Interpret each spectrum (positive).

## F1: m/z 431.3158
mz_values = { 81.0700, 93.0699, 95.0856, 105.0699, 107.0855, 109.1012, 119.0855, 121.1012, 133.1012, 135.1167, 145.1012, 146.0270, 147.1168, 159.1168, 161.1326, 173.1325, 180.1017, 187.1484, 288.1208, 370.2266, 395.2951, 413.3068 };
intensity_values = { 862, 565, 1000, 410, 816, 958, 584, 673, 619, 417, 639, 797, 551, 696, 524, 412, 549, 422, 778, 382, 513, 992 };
ion = ["C6H9+", "C7H9+", "C7H11+", "C8H9+", "C8H11+", "C8H13+", "C9H11+", "", "C10H13+", "C10H15+", "C11H13+", "", "C11H15+", "C12H15+", "C12H17+", "C13H17+", "", "C14H19+", "", "", "C27H39O2+ loss of 2 H2O", "C27H41O3+ loss of H2O"]
Interpretation: Ion formula C27H43O4+; adduct and structure open. Estimated probability 0.98. Retention 3.7 min.

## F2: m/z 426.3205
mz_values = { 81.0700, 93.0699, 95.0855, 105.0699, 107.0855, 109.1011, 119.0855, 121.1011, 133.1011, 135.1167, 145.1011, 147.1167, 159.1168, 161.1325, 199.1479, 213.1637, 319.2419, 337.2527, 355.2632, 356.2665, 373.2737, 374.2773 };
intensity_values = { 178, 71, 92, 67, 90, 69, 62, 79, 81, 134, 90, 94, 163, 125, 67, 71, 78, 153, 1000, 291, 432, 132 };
ion = ["C6H9+", "C7H9+", "C7H11+", "C8H9+", "C8H11+", "", "C9H11+", "", "C10H13+", "C10H15+", "C11H13+", "C11H15+", "C12H15+", "C12H17+", "C15H19+", "C16H21+", "", "C24H33O+ loss of H11NO4", "C24H35O2+ loss of H9NO3", "", "C24H37O3+ loss of 2 H2O + NH3", ""]
Interpretation: Formula C24H40O5, ion [M+NH4]+. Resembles cholic acid (CC(CCC(=O)O)C1CCC2C3C(O)CC4CC(O)CCC4(C)C3CC(O)C12C) but not peak for peak; possibly an isomer. Retention 3.7 min.

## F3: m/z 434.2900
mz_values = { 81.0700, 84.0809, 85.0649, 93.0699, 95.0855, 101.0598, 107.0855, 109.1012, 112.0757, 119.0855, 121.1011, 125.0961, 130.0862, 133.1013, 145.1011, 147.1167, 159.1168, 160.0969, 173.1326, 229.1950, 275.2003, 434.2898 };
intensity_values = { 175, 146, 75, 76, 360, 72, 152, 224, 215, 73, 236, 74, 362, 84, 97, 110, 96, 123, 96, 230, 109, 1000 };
ion = ["C6H9+", "C5H10N+", "C5H9O+", "C7H9+", "C7H11+", "C5H9O2+", "C8H11+", "C8H13+", "C6H10NO+", "C9H11+", "", "C8H13O+", "C6H12NO2+", "C10H13+", "C11H13+", "C11H15+", "C12H15+", "C7H14NO3+", "C13H17+", "C17H25+", "C18H27O2+", "C25H40NO5+ precursor"]
Interpretation: Ion formula C25H40NO5+; adduct and structure open. Estimated probability 0.99. Retention 3.7 min.

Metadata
Organism or sample type: Rattus norvegicus
MS platform: Q Exactive
Material: feces
Data set: ONR RatStudy
